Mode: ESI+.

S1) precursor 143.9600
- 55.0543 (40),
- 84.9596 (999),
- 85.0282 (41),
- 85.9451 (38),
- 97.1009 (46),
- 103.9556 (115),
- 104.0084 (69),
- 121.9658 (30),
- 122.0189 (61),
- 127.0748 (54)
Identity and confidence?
No annotation. RT 205 s.

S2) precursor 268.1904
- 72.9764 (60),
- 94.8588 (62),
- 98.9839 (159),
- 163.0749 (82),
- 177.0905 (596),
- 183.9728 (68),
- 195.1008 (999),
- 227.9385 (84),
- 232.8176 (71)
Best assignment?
The ion is C15H26NO3+. Confidence 0.99. RT 209 s.
Annotated peaks: 195.1008: C11H15O3+ (C4H11N lost)

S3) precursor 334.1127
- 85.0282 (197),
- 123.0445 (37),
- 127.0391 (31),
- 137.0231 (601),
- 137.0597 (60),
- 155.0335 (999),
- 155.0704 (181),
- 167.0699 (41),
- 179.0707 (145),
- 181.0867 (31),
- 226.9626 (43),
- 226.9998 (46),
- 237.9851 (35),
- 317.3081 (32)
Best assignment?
The ion is C13H20NO9+. Confidence 0.99. RT 212 s.
Annotated peaks: 179.0707: C10H11O3+ (C3H9NO6 lost) | 167.0699: C9H11O3+ (C4H9NO6 lost) | 155.0704: C8H11O3+ (C5H9NO6 lost) | 155.0335: C7H7O4+ (C6H13NO5 lost) | 137.0597: C8H9O2+ (C5H11NO7 lost) | 137.0231: C7H5O3+ (C6H15NO6 lost) | 85.0282: C4H5O2+

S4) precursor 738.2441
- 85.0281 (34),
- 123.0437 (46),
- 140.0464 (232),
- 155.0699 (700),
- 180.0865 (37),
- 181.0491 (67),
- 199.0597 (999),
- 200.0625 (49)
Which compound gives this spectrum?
Tentative composition C30H44NO20+. Another ion of the same compound would help confirm this. Confidence 0.88. RT 213 s.
Annotated peaks: 199.0597: C9H11O5+ | 181.0491: C9H9O4+ | 155.0699: C8H11O3+ | 140.0464: C7H8O3+• | 123.0437: C7H7O2+

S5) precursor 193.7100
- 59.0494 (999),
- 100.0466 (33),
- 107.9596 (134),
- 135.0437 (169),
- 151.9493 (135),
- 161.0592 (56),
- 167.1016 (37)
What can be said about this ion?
Unknown. RT 216 s.

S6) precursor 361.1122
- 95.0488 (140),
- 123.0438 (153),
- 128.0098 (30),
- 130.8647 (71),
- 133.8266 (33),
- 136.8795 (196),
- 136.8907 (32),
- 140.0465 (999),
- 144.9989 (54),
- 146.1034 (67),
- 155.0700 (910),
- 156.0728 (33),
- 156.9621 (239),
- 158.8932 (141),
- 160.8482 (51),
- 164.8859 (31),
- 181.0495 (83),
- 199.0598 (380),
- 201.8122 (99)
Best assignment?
Likely formula C15H20O10 ([M+H]+, ion C15H21O10+). Likely class: Tannins. Confidence 0.95. RT 218 s.
Annotated peaks: 199.0598: C9H11O5+ (C6H10O5 lost) | 181.0495: C9H9O4+ (C6H12O6 lost) | 156.9621: CHO9+ | 155.0700: C8H11O3+ | 140.0465: C7H8O3+• | 123.0438: C7H7O2+ | 95.0488: C6H7O+
Structure candidates for C15H20O10 [M+H]+, most likely first: Benzoic acid + 1O, 2MeO, O-Hex, COc1cc(C(=O)OC2OC(CO)C(O)C(O)C2O)cc(OC)c1O, p=0.29 | Glucosyringic acid, COc1cc(C(=O)O)cc(OC)c1OC1OC(CO)C(O)C(O)C1O, p=0.13 | none of these, p=0.58

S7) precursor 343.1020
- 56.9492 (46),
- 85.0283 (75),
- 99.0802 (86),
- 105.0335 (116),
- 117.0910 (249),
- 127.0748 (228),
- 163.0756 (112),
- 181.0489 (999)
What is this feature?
Tentative composition C15H19O9+. Confidence 0.72. RT 224 s.
Annotated peaks: 181.0489: C9H9O4+ (C6H10O5 lost) | 163.0756: C10H11O2+ (C5H8O7 lost) | 127.0748: C7H11O2+ | 117.0910: C6H13O2+ | 105.0335: C7H5O+ | 99.0802: C6H11O+ | 85.0283: C4H5O2+

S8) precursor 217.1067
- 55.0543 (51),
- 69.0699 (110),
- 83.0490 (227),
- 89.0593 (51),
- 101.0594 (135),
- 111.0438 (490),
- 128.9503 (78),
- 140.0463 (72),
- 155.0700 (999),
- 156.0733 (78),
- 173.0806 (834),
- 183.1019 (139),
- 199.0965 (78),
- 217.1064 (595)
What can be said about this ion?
The ion is C10H17O5+. Confidence 0.99. RT 226 s.
Annotated peaks: 217.1064: C10H17O5+ (precursor) | 199.0965: C10H15O4+ (H2O lost) | 173.0806: C8H13O4+ (C2H4O lost) | 155.0700: C8H11O3+ (C2H6O2 lost) | 111.0438: C6H7O2+ (C4H10O3 lost) | 101.0594: C5H9O2+ (C5H8O3 lost) | 89.0593: C4H9O2+ (C6H8O3 lost) | 83.0490: C5H7O+ (C5H10O4 lost) | 69.0699: C5H9+ (C5H8O5 lost) | 55.0543: C4H7+ (C6H10O5 lost)

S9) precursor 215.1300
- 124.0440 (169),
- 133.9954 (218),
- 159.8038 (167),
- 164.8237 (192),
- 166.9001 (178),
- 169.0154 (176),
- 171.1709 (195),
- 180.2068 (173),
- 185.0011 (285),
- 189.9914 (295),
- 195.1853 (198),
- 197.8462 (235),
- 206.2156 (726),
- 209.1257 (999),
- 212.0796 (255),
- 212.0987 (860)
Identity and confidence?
Unassigned. RT 227 s.

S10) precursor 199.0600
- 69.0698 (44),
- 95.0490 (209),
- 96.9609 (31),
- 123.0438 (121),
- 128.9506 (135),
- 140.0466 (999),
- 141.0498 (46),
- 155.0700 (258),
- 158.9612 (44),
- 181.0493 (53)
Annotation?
The ion is C9H11O5+. Confidence 1.00. RT 227 s.
Annotated peaks: 181.0493: C9H9O4+ (H2O lost) | 155.0700: C8H11O3+ (CO2 lost) | 140.0466: C7H8O3+• | 123.0438: C7H7O2+ (C2H4O3 lost) | 95.0490: C6H7O+ (C3H4O4 lost) | 69.0698: C5H9+ (C4H2O5 lost)

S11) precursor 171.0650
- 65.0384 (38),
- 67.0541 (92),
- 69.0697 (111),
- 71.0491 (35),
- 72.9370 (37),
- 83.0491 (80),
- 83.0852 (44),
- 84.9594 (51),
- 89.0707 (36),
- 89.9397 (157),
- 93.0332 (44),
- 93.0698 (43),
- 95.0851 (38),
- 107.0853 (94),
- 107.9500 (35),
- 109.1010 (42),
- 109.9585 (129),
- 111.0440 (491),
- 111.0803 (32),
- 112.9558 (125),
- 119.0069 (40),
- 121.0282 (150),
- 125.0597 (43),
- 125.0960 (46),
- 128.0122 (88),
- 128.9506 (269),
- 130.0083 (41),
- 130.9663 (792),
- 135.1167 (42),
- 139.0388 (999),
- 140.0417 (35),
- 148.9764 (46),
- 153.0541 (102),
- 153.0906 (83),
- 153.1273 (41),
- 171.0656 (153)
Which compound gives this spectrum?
Likely formula C8H10O4 ([M+H]+, ion C8H11O4+). Confidence 0.96. RT 234 s.
Annotated peaks: 171.0656: C8H11O4+ (precursor) | 153.0541: C8H9O3+ (H2O lost) | 139.0388: C7H7O3+ (CH4O lost) | 125.0597: C7H9O2+ (CH2O2 lost) | 121.0282: C7H5O2+ (CH6O2 lost) | 111.0440: C6H7O2+ (C2H4O2 lost) | 93.0698: C7H9+ (CH2O4 lost) | 93.0332: C6H5O+ (C2H6O3 lost) | 83.0852: C6H11+ (C2O4 lost) | 83.0491: C5H7O+ (C3H4O3 lost) | 69.0697: C5H9+ (C3H2O4 lost) | 67.0541: C5H7+ (C3H4O4 lost)

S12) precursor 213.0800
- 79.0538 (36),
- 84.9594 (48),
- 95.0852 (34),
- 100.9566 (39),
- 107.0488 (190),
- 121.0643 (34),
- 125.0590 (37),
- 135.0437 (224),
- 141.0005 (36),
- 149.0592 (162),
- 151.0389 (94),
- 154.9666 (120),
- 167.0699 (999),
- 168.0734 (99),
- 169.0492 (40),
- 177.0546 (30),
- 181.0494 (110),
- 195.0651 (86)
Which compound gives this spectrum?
Not annotated. RT 236 s.

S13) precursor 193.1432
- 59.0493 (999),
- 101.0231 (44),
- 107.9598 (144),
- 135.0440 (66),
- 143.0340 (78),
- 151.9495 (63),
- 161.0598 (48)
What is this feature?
Likely formula C9H20O4 ([M+H]+, ion C9H21O4+). Likely class: Organooxygen compounds. Confidence 0.95. RT 238 s.
Annotated peaks: 59.0493: C3H7O+ (C6H14O3 lost)
Structure candidates for C9H20O4 [M+H]+, most likely first: 2-[2-(2-hydroxypropoxy)propoxy]propan-1-ol, CC(O)COC(C)COC(C)CO, p=0.26 | 3-[3-(3-hydroxypropoxy)propoxy]propan-1-ol, OCCCOCCCOCCCO, p=0.03 | none of these, p=0.71

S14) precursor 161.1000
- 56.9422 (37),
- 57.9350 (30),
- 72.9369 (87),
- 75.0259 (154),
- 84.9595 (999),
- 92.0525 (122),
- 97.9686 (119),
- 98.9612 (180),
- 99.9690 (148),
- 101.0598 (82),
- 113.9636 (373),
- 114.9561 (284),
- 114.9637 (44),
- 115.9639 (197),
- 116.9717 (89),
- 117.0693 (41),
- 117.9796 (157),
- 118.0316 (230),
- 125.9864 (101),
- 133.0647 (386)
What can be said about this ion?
No annotation. RT 245 s.

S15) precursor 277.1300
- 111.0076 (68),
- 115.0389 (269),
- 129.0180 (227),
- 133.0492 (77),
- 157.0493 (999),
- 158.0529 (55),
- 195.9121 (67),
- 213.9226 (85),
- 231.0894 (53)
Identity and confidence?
Triethyl citrate, CCOC(=O)CC(O)(CC(=O)OCC)C(=O)OCC; C12H20O7, [M+H]+. No standard was run. Likely class: Carboxylic acids and derivatives. Confidence 0.92. RT 249 s.
Annotated peaks: 157.0493: C7H9O4+ (C5H12O3 lost) | 133.0492: C5H9O4+ (C7H12O3 lost) | 129.0180: C5H5O4+ (C7H16O3 lost) | 115.0389: C5H7O3+ (C7H14O4 lost) | 111.0076: C5H3O3+ (C7H18O4 lost)
Structure candidates for C12H20O7 [M+H]+, most likely first: Triethyl citrate, CCOC(=O)CC(O)(CC(=O)OCC)C(=O)OCC, p=0.92 | none of these, p=0.08

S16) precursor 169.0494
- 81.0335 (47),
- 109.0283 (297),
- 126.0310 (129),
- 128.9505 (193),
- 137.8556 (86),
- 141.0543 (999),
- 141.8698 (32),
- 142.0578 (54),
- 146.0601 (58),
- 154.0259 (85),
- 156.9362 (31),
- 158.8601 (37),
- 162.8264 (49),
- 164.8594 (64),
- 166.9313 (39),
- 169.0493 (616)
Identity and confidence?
Likely formula C8H8O4 ([M+H]+, ion C8H9O4+). Confidence 0.93. RT 255 s.
Annotated peaks: 169.0493: C8H9O4+ (precursor) | 141.0543: C7H9O3+ (CO lost) | 126.0310: C6H6O3+• | 109.0283: C6H5O2+ (C2H4O2 lost) | 81.0335: C5H5O+ (C3H4O3 lost)
Structure candidates for C8H8O4 [M+H]+, most likely first: 2,6-Dimethoxyquinone, COC1=CC(=O)C=C(OC)C1=O, p=0.16 | 2,5-Dimethoxy-1,4-benzoquinone, COC1=CC(=O)C(OC)=CC1=O, p=0.10 | 4,5-dimethoxycyclohexa-3,5-diene-1,2-dione, COC1=CC(=O)C(=O)C=C1OC, p=0.04 | 3,5-dimethoxycyclohexa-3,5-diene-1,2-dione, COC1=CC(=O)C(=O)C(OC)=C1, p=0.04 | none of these, p=0.66

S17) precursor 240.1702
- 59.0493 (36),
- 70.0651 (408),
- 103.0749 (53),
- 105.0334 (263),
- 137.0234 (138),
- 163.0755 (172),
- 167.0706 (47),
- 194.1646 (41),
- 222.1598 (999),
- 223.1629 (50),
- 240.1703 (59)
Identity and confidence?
The ion is C12H22N3O2+. Confidence 0.91. RT 259 s.
Annotated peaks: 240.1703: C12H22N3O2+ (precursor) | 222.1598: C12H20N3O+ (H2O lost) | 194.1646: C11H20N3+ (CH2O2 lost) | 105.0334: C7H5O+ (C5H17N3O lost) | 103.0749: C5H11O2+ (C7H11N3 lost) | 70.0651: C4H8N+ (C8H14N2O2 lost)
Structure candidates for C12H21N3O2 [M+H]+, most likely first: CCCn1cnc(CC(CCCN)C(=O)O)c1, p=0.14 | none of these, p=0.86

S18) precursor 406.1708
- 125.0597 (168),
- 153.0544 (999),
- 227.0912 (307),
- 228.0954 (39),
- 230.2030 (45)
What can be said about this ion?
The ion is C17H28NO10+. Confidence 0.91. RT 261 s.
Annotated peaks: 227.0912: C11H15O5+ (C6H13NO5 lost) | 153.0544: C8H9O3+ | 125.0597: C7H9O2+

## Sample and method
The study covers: Bacteria, Fungi
Instrument: Q Exactive Plus
Method: reverse phase LC-MS/MS, Q Exactive Plus
Material: wood shavings extract
Extract: 50% methanol soak
Data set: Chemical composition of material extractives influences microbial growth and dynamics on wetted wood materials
